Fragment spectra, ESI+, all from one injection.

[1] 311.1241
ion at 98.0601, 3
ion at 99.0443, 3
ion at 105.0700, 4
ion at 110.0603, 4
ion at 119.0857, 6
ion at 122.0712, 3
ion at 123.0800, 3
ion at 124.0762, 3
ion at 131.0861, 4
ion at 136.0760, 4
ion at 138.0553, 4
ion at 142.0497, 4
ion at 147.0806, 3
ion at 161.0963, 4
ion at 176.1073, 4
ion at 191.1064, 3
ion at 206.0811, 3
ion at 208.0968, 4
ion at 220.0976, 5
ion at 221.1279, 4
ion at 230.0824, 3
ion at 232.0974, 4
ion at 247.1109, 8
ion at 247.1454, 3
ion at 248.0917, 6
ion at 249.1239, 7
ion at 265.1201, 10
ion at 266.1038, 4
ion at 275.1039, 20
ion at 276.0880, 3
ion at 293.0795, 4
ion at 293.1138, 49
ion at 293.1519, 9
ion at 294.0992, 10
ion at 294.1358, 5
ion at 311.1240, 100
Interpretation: Ion C14H19N2O6+, likely [M+H]+ of C14H18N2O6; structure open. Confidence 0.85. It comes off at 1.5 min.
Annotated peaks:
  311.1240 C14H19N2O6+ precursor
  293.1138 C14H17N2O5+ (H2O lost)
  275.1039 C14H15N2O4+ (2 H2O lost)
  249.1239 C13H17N2O3+ (CH2O3 lost)
  248.0917 C13H14NO4+ (CH5NO2 lost)
  232.0974 C13H14NO3+ (CH5NO3 lost)
  230.0824 C13H12NO3+ (CH7NO3 lost)
  221.1279 C12H17N2O2+ (C2H2O4 lost)
  220.0976 C12H14NO3+ (C2H5NO3 lost)
  208.0968 C11H14NO3+
  206.0811 C11H12NO3+
  191.1064 C12H15O2+
  176.1073 C11H14NO+
  161.0963 C11H13O+
  147.0806 C10H11O+
  142.0497 C6H8NO3+
  138.0553 C7H8NO2+
  136.0760 C8H10NO+
  131.0861 C10H11+
  124.0762 C7H10NO+
  123.0800 C8H11O+
  119.0857 C9H11+
  110.0603 C6H8NO+
  105.0700 C8H9+
  99.0443 C5H7O2+
  98.0601 C5H8NO+

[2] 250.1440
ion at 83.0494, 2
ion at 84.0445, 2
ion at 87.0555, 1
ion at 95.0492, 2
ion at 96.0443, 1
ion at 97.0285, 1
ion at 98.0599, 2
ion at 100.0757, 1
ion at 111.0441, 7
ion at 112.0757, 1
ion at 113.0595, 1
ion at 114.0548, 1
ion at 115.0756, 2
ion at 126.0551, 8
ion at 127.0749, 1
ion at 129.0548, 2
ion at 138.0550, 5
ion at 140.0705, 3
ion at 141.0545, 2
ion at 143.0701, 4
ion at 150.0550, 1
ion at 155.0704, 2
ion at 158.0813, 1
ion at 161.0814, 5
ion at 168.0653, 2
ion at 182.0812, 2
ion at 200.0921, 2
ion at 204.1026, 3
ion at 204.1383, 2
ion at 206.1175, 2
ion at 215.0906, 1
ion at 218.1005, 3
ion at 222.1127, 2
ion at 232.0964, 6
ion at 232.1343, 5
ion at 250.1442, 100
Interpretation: The ion is C14H20NO3+. Confidence 0.99. It comes off at 1.5 min.
Annotated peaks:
  250.1442 C14H20NO3+ precursor
  232.1343 C14H18NO2+ (H2O lost)
  222.1127 C12H16NO3+ (C2H4 lost)
  206.1175 C12H16NO2+ (C2H4O lost)
  204.1383 C13H18NO+ (CH2O2 lost)
  204.1026 C12H14NO2+ (C2H6O lost)
  182.0812 C9H12NO3+ (C5H8 lost)
  168.0653 C8H10NO3+ (C6H10 lost)
  158.0813 C7H12NO3+ (C7H8 lost)
  155.0704 C8H11O3+ (C6H9N lost)
  150.0550 C8H8NO2+
  143.0701 C7H11O3+
  141.0545 C7H9O3+
  140.0705 C7H10NO2+
  138.0550 C7H8NO2+
  129.0548 C6H9O3+
  127.0749 C7H11O2+
  126.0551 C6H8NO2+
  115.0756 C6H11O2+
  114.0548 C5H8NO2+
  113.0595 C6H9O2+
  112.0757 C6H10NO+
  111.0441 C6H7O2+
  100.0757 C5H10NO+
  98.0599 C5H8NO+
  97.0285 C5H5O2+
  96.0443 C5H6NO+
  95.0492 C6H7O+
  84.0445 C4H6NO+
  83.0494 C5H7O+

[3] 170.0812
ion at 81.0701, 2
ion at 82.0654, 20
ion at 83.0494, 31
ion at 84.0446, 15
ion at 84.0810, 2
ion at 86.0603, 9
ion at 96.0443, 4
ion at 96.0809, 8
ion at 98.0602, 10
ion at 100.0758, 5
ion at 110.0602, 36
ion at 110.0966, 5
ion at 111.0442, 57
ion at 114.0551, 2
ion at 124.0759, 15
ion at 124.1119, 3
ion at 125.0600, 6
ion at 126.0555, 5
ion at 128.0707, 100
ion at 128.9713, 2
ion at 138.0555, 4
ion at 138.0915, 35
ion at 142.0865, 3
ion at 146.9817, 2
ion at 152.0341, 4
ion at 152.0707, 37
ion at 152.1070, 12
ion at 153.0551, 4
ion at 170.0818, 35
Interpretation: The ion is C8H12NO3+. May be an in-source fragment. Confidence 1.00. It comes off at 1.2 min.
Annotated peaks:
  170.0818 C8H12NO3+ precursor
  153.0551 C8H9O3+ (NH3 lost)
  152.0707 C8H10NO2+ (H2O lost)
  138.0555 C7H8NO2+ (CH4O lost)
  128.0707 C6H10NO2+ (C2H2O lost)
  126.0555 C6H8NO2+ (C2H4O lost)
  125.0600 C7H9O2+ (CH3NO lost)
  124.0759 C7H10NO+ (CH2O2 lost)
  111.0442 C6H7O2+ (C2H5NO lost)
  110.0602 C6H8NO+ (C2H4O2 lost)
  100.0758 C5H10NO+ (C3H2O2 lost)
  98.0602 C5H8NO+ (C3H4O2 lost)
  96.0809 C6H10N+ (C2H2O3 lost)
  86.0603 C4H8NO+ (C4H4O2 lost)
  84.0446 C4H6NO+ (C4H6O2 lost)
  83.0494 C5H7O+ (C3H5NO2 lost)
  82.0654 C5H8N+ (C3H4O3 lost)

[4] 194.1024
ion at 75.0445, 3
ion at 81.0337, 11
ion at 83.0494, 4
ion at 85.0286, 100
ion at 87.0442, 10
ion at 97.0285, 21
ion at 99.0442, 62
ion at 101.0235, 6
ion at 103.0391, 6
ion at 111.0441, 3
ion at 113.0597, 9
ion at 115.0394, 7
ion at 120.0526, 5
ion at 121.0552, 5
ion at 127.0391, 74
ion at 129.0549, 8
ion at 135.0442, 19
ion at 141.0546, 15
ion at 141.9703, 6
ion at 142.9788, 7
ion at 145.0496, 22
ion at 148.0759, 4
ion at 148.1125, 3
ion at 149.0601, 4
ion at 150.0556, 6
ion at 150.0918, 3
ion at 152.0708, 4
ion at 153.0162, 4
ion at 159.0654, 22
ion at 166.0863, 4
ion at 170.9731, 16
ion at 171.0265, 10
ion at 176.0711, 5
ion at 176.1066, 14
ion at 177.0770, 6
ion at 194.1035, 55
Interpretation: Ion C7H16NO5+, likely [M+NH4]+ of C7H12O5; structure open. Confidence 0.97. It comes off at 1.1 min.
Annotated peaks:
  194.1035 C7H16NO5+ precursor
  159.0654 C7H11O4+ (H2O + NH3 lost)
  145.0496 C6H9O4+ (CH7NO lost)
  141.0546 C7H9O3+ (2 H2O + NH3 lost)
  129.0549 C6H9O3+ (CH7NO2 lost)
  127.0391 C6H7O3+ (CH9NO2 lost)
  115.0394 C5H7O3+ (C2H9NO2 lost)
  113.0597 C6H9O2+ (CH7NO3 lost)
  103.0391 C4H7O3+ (C3H9NO2 lost)
  101.0235 C4H5O3+ (C3H11NO2 lost)
  99.0442 C5H7O2+ (C2H9NO3 lost)
  97.0285 C5H5O2+ (C2H11NO3 lost)
  87.0442 C4H7O2+
  85.0286 C4H5O2+
  83.0494 C5H7O+
  81.0337 C5H5O+

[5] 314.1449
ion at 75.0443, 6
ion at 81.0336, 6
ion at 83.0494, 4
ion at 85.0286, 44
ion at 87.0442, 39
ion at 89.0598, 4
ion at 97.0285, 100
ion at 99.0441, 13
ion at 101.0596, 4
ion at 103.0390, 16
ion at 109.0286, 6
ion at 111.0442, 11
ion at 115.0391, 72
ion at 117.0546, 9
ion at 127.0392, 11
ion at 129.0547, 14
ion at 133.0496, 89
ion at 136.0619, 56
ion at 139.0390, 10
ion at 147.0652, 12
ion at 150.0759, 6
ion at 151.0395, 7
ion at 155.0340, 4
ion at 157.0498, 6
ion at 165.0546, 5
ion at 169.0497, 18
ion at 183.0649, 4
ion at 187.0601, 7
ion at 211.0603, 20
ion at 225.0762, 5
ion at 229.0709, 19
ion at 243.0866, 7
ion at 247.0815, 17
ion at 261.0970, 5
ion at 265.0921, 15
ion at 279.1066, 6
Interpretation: Ion C11H24NO9+, likely [M+NH4]+ of C11H20O9; structure open. Likely class: Organooxygen compounds. Confidence 0.98. It comes off at 0.9 min.
Annotated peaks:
  265.0921 C10H17O8+ (CH7NO lost)
  261.0970 C11H17O7+ (2 H2O + NH3 lost)
  247.0815 C10H15O7+ (CH9NO2 lost)
  243.0866 C11H15O6+ (H9NO3 lost)
  229.0709 C10H13O6+ (CH11NO3 lost)
  225.0762 C11H13O5+ (H11NO4 lost)
  211.0603 C10H11O5+
  187.0601 C8H11O5+
  183.0649 C9H11O4+
  169.0497 C8H9O4+
  165.0546 C9H9O3+
  157.0498 C7H9O4+
  151.0395 C8H7O3+
  150.0759 C5H12NO4+
  147.0652 C6H11O4+
  139.0390 C7H7O3+
  133.0496 C5H9O4+
  129.0547 C6H9O3+
  127.0392 C6H7O3+
  117.0546 C5H9O3+
  115.0391 C5H7O3+
  111.0442 C6H7O2+
  109.0286 C6H5O2+
  103.0390 C4H7O3+
  101.0596 C5H9O2+
  99.0441 C5H7O2+
  97.0285 C5H5O2+
  89.0598 C4H9O2+
  87.0442 C4H7O2+
  85.0286 C4H5O2+
  81.0336 C5H5O+
  75.0443 C3H7O2+

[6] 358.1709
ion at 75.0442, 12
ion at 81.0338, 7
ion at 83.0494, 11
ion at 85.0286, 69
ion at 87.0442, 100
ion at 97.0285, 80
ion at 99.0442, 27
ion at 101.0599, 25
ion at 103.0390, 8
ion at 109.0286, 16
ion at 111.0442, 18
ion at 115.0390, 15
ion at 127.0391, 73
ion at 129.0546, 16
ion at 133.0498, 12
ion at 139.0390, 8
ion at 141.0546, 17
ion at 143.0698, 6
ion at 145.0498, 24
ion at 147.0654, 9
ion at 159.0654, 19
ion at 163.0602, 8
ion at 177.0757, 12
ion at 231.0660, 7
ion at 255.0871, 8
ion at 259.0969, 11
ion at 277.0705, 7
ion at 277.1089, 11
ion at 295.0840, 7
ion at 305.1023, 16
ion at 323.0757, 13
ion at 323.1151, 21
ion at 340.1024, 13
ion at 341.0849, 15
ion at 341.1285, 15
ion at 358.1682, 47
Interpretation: Ion C13H28NO10+, likely [M+NH4]+ of C13H24O10; structure open. Likely class: Organooxygen compounds. Confidence 0.95. It comes off at 1.1 min.
Annotated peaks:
  358.1682 C13H28NO10+ precursor
  255.0871 C12H15O6+
  177.0757 C7H13O5+
  163.0602 C6H11O5+
  159.0654 C7H11O4+
  147.0654 C6H11O4+
  145.0498 C6H9O4+
  143.0698 C7H11O3+
  141.0546 C7H9O3+
  139.0390 C7H7O3+
  133.0498 C5H9O4+
  129.0546 C6H9O3+
  127.0391 C6H7O3+
  115.0390 C5H7O3+
  111.0442 C6H7O2+
  109.0286 C6H5O2+
  103.0390 C4H7O3+
  101.0599 C5H9O2+
  99.0442 C5H7O2+
  97.0285 C5H5O2+
  87.0442 C4H7O2+
  85.0286 C4H5O2+
  83.0494 C5H7O+
  81.0338 C5H5O+
  75.0442 C3H7O2+

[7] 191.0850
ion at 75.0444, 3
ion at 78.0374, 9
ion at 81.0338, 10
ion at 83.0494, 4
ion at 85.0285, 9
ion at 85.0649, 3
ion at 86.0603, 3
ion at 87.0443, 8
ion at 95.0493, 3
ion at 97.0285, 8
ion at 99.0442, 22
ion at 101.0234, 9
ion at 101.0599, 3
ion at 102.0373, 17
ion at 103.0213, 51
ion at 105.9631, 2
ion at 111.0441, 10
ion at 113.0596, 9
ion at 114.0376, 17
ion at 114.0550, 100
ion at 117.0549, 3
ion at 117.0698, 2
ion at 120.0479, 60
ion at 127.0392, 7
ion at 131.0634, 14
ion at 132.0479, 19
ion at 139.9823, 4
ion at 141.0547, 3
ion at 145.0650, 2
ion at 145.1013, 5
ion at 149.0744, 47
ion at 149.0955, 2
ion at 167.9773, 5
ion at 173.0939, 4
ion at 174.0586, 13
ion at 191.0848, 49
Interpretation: Ion C7H15N2O2S+, likely [M+H]+ of C7H14N2O2S; structure open. Likely class: Carboxylic acids and derivatives. Confidence 0.87. It comes off at 1.3 min.
Candidates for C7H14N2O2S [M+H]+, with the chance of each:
  0.20 S-[2-(3-aminopropanoylamino)ethyl] ethanethioate, CC(=O)SCCNC(=O)CCN
  0.04 CC(=O)NCCC(=O)SCCN (in silico)
  0.76 none of these
Annotated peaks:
  191.0848 C7H15N2O2S+ precursor
  174.0586 C7H12NO2S+ (NH3 lost)
  149.0744 C5H13N2OS+ (C2H2O lost)
  132.0479 C5H10NOS+ (C2H5NO lost)
  131.0634 C5H11N2S+ (C2H4O2 lost)
  120.0479 C4H10NOS+ (C3H5NO lost)
  114.0550 C5H8NO2+ (C2H7NS lost)
  114.0376 C5H8NS+ (C2H7NO2 lost)
  113.0596 C6H9O2+ (CH6N2S lost)
  111.0441 C6H7O2+ (CH8N2S lost)
  103.0213 C4H7OS+ (C3H8N2O lost)
  102.0373 C4H8NS+ (C3H7NO2 lost)
  99.0442 C5H7O2+ (C2H8N2S lost)
  97.0285 C5H5O2+ (C2H10N2S lost)
  87.0443 C4H7O2+
  85.0285 C4H5O2+
  81.0338 C5H5O+
  78.0374 C2H8NS+

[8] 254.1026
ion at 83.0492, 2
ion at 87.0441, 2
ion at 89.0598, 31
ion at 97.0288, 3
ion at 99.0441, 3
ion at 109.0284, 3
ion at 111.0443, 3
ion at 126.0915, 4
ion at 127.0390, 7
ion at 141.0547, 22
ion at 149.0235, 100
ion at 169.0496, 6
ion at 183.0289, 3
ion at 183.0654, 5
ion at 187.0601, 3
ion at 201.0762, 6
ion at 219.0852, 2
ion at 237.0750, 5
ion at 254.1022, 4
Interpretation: The ion is C12H16NO5+. Confidence 0.99. It comes off at 0.9 min.
Annotated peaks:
  254.1022 C12H16NO5+ precursor
  237.0750 C12H13O5+ (NH3 lost)
  201.0762 C9H13O5+ (C3H3N lost)
  183.0654 C9H11O4+ (C3H5NO lost)
  169.0496 C8H9O4+ (C4H7NO lost)
  149.0235 C8H5O3+
  141.0547 C7H9O3+
  127.0390 C6H7O3+
  126.0915 C7H12NO+
  89.0598 C4H9O2+

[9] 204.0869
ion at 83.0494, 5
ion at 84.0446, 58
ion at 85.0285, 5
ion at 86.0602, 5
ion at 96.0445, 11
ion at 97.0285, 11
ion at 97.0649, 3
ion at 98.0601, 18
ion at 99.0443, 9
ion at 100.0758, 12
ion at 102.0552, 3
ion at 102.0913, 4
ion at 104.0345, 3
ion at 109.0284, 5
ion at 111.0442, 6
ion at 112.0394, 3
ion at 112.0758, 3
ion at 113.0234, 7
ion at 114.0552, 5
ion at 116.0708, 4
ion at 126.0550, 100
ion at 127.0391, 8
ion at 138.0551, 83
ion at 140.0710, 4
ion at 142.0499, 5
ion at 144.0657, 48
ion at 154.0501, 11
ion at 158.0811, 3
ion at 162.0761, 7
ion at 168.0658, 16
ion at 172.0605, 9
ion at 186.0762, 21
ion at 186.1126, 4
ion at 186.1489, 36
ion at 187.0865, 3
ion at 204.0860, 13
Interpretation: The ion is C8H14NO5+. Confidence 1.00. It comes off at 0.9 min.
Annotated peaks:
  204.0860 C8H14NO5+ precursor
  186.0762 C8H12NO4+ (H2O lost)
  172.0605 C7H10NO4+ (CH4O lost)
  168.0658 C8H10NO3+ (2 H2O lost)
  162.0761 C6H12NO4+ (C2H2O lost)
  154.0501 C7H8NO3+ (CH6O2 lost)
  144.0657 C6H10NO3+ (C2H4O2 lost)
  142.0499 C6H8NO3+ (C2H6O2 lost)
  140.0710 C7H10NO2+ (CH2O2 + H2O lost)
  138.0551 C7H8NO2+ (CH6O3 lost)
  127.0391 C6H7O3+ (C2H7NO2 lost)
  126.0550 C6H8NO2+ (C2H6O3 lost)
  114.0552 C5H8NO2+ (C3H6O3 lost)
  113.0234 C5H5O3+ (C3H9NO2 lost)
  111.0442 C6H7O2+ (C2H7NO3 lost)
  109.0284 C6H5O2+ (C2H9NO3 lost)
  100.0758 C5H10NO+
  99.0443 C5H7O2+
  98.0601 C5H8NO+
  97.0285 C5H5O2+
  96.0445 C5H6NO+
  86.0602 C4H8NO+
  85.0285 C4H5O2+
  84.0446 C4H6NO+
  83.0494 C5H7O+

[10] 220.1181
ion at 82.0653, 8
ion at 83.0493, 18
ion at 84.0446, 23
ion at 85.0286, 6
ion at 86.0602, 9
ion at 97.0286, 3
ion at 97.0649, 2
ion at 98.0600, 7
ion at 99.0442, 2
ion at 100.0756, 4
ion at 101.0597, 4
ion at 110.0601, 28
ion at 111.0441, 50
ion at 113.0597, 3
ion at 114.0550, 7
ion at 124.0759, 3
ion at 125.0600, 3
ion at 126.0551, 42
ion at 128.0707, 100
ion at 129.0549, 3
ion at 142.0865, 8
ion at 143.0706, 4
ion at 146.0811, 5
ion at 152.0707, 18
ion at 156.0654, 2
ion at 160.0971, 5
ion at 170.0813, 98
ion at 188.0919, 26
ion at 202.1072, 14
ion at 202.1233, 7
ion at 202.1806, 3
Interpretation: Ion C9H18NO5+, likely [M+H]+ of C9H17NO5; structure open. Likely class: Organooxygen compounds. Confidence 0.99. It comes off at 1.1 min.
Annotated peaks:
  202.1072 C9H16NO4+ (H2O lost)
  188.0919 C8H14NO4+ (CH4O lost)
  170.0813 C8H12NO3+ (CH6O2 lost)
  160.0971 C7H14NO3+ (C2H4O2 lost)
  152.0707 C8H10NO2+ (CH8O3 lost)
  146.0811 C6H12NO3+ (C3H6O2 lost)
  142.0865 C7H12NO2+ (C2H6O3 lost)
  128.0707 C6H10NO2+ (C3H8O3 lost)
  126.0551 C6H8NO2+ (C3H10O3 lost)
  114.0550 C5H8NO2+
  111.0441 C6H7O2+
  110.0601 C6H8NO+
  101.0597 C5H9O2+
  98.0600 C5H8NO+
  86.0602 C4H8NO+
  85.0286 C4H5O2+
  84.0446 C4H6NO+
  83.0493 C5H7O+
  82.0653 C5H8N+

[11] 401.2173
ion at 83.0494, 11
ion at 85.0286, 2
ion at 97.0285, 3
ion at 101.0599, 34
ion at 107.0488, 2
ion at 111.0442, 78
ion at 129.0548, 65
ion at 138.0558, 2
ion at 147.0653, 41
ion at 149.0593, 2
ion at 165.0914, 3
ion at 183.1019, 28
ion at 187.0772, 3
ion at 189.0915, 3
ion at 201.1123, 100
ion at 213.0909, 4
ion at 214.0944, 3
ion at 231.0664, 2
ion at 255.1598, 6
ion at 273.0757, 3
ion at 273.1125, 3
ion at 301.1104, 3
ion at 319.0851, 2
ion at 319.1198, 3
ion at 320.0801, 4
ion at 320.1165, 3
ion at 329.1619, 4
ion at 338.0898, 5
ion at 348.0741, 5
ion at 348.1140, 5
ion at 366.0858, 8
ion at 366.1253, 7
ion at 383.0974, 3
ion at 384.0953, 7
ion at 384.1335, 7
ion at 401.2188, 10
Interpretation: The ion is C20H33O8+. Likely class: Carboxylic acids and derivatives. Confidence 1.00. It comes off at 1.1 min.
Annotated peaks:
  401.2188 C20H33O8+ precursor
  255.1598 C14H23O4+
  201.1123 C10H17O4+
  183.1019 C10H15O3+
  147.0653 C6H11O4+
  129.0548 C6H9O3+
  111.0442 C6H7O2+
  101.0599 C5H9O2+
  83.0494 C5H7O+

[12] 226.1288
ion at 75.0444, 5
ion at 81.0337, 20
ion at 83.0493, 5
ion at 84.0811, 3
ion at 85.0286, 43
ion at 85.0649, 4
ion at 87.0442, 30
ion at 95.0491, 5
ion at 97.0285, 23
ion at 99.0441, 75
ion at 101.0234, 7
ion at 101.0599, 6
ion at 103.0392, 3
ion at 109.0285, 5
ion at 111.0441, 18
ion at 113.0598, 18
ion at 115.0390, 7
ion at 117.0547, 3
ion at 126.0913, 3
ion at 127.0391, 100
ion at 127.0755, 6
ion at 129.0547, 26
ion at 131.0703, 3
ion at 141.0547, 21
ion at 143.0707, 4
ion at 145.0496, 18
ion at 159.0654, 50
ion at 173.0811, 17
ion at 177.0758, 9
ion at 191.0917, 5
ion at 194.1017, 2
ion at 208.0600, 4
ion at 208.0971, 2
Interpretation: Ion C8H20NO6+, likely [M+NH4]+ of C8H16O6; structure open. Likely class: Organooxygen compounds. Confidence 0.97. It comes off at 0.9 min.
Annotated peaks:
  191.0917 C8H15O5+ (H2O + NH3 lost)
  177.0758 C7H13O5+ (CH7NO lost)
  173.0811 C8H13O4+ (2 H2O + NH3 lost)
  159.0654 C7H11O4+ (CH9NO2 lost)
  145.0496 C6H9O4+ (C2H11NO2 lost)
  143.0707 C7H11O3+ (CH9NO3 lost)
  141.0547 C7H9O3+ (CH11NO3 lost)
  129.0547 C6H9O3+ (C2H11NO3 lost)
  127.0755 C7H11O2+ (CH9NO4 lost)
  127.0391 C6H7O3+ (C2H13NO3 lost)
  115.0390 C5H7O3+
  113.0598 C6H9O2+
  111.0441 C6H7O2+
  109.0285 C6H5O2+
  101.0599 C5H9O2+
  101.0234 C4H5O3+
  99.0441 C5H7O2+
  97.0285 C5H5O2+
  95.0491 C6H7O+
  87.0442 C4H7O2+
  85.0649 C5H9O+
  85.0286 C4H5O2+
  83.0493 C5H7O+
  81.0337 C5H5O+
  75.0444 C3H7O2+

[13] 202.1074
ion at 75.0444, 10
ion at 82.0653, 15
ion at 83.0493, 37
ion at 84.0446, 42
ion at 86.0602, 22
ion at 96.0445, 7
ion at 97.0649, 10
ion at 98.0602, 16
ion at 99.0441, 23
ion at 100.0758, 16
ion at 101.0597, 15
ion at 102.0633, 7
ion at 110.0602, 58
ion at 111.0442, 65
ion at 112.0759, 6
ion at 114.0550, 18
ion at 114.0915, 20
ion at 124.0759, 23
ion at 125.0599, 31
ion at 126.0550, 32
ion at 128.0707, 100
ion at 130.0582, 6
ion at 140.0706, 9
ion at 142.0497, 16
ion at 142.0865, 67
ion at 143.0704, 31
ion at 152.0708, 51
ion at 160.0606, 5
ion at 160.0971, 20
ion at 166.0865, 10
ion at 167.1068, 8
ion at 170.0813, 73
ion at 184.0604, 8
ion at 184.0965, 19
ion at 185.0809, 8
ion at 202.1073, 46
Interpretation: The ion is C9H16NO4+. Confidence 1.00. It comes off at 1.2 min.
Annotated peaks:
  202.1073 C9H16NO4+ precursor
  185.0809 C9H13O4+ (NH3 lost)
  184.0965 C9H14NO3+ (H2O lost)
  170.0813 C8H12NO3+ (CH4O lost)
  166.0865 C9H12NO2+ (2 H2O lost)
  160.0971 C7H14NO3+ (C2H2O lost)
  160.0606 C6H10NO4+ (C3H6 lost)
  152.0708 C8H10NO2+ (CH6O2 lost)
  143.0704 C7H11O3+ (C2H5NO lost)
  142.0865 C7H12NO2+ (C2H4O2 lost)
  142.0497 C6H8NO3+ (C3H8O lost)
  140.0706 C7H10NO2+ (C2H6O2 lost)
  128.0707 C6H10NO2+ (C3H6O2 lost)
  126.0550 C6H8NO2+ (C3H8O2 lost)
  125.0599 C7H9O2+ (C2H7NO2 lost)
  124.0759 C7H10NO+ (C2H6O3 lost)
  114.0915 C6H12NO+ (C3H4O3 lost)
  114.0550 C5H8NO2+ (C4H8O2 lost)
  112.0759 C6H10NO+ (C3H6O3 lost)
  111.0442 C6H7O2+ (C3H9NO2 lost)
  110.0602 C6H8NO+ (C3H8O3 lost)
  101.0597 C5H9O2+
  100.0758 C5H10NO+
  99.0441 C5H7O2+
  98.0602 C5H8NO+
  97.0649 C6H9O+
  96.0445 C5H6NO+
  86.0602 C4H8NO+
  84.0446 C4H6NO+
  83.0493 C5H7O+
  82.0653 C5H8N+
  75.0444 C3H7O2+

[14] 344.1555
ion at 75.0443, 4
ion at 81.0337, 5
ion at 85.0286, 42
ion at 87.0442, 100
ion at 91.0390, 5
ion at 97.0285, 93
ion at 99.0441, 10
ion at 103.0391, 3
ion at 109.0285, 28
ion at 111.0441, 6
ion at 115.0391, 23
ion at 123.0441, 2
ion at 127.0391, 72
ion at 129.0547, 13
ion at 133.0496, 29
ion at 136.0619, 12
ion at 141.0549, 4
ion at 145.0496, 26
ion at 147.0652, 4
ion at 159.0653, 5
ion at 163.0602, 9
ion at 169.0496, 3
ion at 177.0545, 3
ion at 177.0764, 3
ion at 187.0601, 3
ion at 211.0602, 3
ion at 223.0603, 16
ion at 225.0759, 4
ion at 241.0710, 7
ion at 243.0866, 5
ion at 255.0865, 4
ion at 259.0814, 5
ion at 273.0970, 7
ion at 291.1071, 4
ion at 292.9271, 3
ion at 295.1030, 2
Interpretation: Ion C12H26NO10+, likely [M+NH4]+ of C12H22O10; structure open. Likely class: Organooxygen compounds. Confidence 1.00. It comes off at 0.9 min.
Annotated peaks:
  273.0970 C12H17O7+ (H9NO3 lost)
  259.0814 C11H15O7+ (CH11NO3 lost)
  243.0866 C11H15O6+
  241.0710 C11H13O6+
  163.0602 C6H11O5+
  159.0653 C7H11O4+
  147.0652 C6H11O4+
  145.0496 C6H9O4+
  133.0496 C5H9O4+
  129.0547 C6H9O3+
  127.0391 C6H7O3+
  115.0391 C5H7O3+
  111.0441 C6H7O2+
  109.0285 C6H5O2+
  99.0441 C5H7O2+
  97.0285 C5H5O2+
  91.0390 C3H7O3+
  87.0442 C4H7O2+
  85.0286 C4H5O2+
  81.0337 C5H5O+

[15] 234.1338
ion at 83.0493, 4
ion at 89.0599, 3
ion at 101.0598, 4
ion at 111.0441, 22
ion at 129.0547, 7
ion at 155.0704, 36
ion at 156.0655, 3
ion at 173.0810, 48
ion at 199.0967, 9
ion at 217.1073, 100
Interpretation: The ion is C10H20NO5+. Confidence 1.00. It comes off at 1.0 min.
Annotated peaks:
  217.1073 C10H17O5+ (NH3 lost)
  199.0967 C10H15O4+ (H2O + NH3 lost)
  173.0810 C8H13O4+ (C2H7NO lost)
  155.0704 C8H11O3+ (C2H9NO2 lost)
  129.0547 C6H9O3+
  111.0441 C6H7O2+
  101.0598 C5H9O2+

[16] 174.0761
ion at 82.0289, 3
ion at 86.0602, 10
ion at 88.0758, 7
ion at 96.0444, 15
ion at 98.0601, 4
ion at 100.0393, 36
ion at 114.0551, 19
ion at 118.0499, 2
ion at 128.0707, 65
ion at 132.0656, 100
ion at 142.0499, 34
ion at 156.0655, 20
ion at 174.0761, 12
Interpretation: Ion C7H12NO4+, likely [M+H]+ of C7H11NO4; structure open. Likely class: Carboxylic acids and derivatives. Confidence 1.00. It comes off at 1.4 min.
Annotated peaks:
  174.0761 C7H12NO4+ precursor
  156.0655 C7H10NO3+ (H2O lost)
  142.0499 C6H8NO3+ (CH4O lost)
  132.0656 C5H10NO3+ (C2H2O lost)
  128.0707 C6H10NO2+ (CH2O2 lost)
  114.0551 C5H8NO2+ (C2H4O2 lost)
  100.0393 C4H6NO2+ (C3H6O2 lost)
  96.0444 C5H6NO+ (C2H6O3 lost)
  88.0758 C4H10NO+ (C3H2O3 lost)
  86.0602 C4H8NO+ (C3H4O3 lost)

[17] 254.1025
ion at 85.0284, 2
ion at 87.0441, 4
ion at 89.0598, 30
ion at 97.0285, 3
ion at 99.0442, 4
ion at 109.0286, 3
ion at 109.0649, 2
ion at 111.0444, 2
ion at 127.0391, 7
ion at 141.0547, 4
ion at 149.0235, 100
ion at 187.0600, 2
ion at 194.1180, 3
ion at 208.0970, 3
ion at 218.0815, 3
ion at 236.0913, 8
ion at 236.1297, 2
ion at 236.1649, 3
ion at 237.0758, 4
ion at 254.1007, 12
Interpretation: The ion is C12H16NO5+. Confidence 0.99. It comes off at 1.4 min.
Candidates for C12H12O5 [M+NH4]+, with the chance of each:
  0.23 O=C1OCCOCCOC(=O)c2ccccc21
  0.77 none of these
Annotated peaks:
  254.1007 C12H16NO5+ precursor
  237.0758 C12H13O5+ (NH3 lost)
  236.0913 C12H14NO4+ (H2O lost)
  149.0235 C8H5O3+
  141.0547 C7H9O3+
  127.0391 C6H7O3+
  89.0598 C4H9O2+

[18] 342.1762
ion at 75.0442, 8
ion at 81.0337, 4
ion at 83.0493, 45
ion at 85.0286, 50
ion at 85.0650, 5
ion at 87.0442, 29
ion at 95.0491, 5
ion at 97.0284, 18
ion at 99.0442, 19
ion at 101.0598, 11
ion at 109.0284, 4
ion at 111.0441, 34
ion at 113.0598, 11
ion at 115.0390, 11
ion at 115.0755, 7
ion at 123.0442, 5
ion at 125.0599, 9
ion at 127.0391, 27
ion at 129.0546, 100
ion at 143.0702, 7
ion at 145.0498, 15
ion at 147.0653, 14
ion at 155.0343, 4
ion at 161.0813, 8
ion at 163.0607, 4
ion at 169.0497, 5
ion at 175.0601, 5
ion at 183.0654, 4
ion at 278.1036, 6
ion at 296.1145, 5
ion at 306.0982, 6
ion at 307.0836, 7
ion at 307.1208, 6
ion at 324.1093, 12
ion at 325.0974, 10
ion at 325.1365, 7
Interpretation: Ion C13H28NO9+, likely [M+NH4]+ of C13H24O9; structure open. Confidence 0.99. It comes off at 1.0 min.
Annotated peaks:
  183.0654 C9H11O4+
  175.0601 C7H11O5+
  169.0497 C8H9O4+
  163.0607 C6H11O5+
  161.0813 C7H13O4+
  155.0343 C7H7O4+
  147.0653 C6H11O4+
  145.0498 C6H9O4+
  143.0702 C7H11O3+
  129.0546 C6H9O3+
  127.0391 C6H7O3+
  125.0599 C7H9O2+
  123.0442 C7H7O2+
  115.0755 C6H11O2+
  115.0390 C5H7O3+
  113.0598 C6H9O2+
  111.0441 C6H7O2+
  109.0284 C6H5O2+
  101.0598 C5H9O2+
  99.0442 C5H7O2+
  97.0284 C5H5O2+
  95.0491 C6H7O+
  87.0442 C4H7O2+
  85.0650 C5H9O+
  85.0286 C4H5O2+
  83.0493 C5H7O+
  81.0337 C5H5O+
  75.0442 C3H7O2+

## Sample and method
Source given for the study: environmental samples
Acquired on: Q Exactive
Study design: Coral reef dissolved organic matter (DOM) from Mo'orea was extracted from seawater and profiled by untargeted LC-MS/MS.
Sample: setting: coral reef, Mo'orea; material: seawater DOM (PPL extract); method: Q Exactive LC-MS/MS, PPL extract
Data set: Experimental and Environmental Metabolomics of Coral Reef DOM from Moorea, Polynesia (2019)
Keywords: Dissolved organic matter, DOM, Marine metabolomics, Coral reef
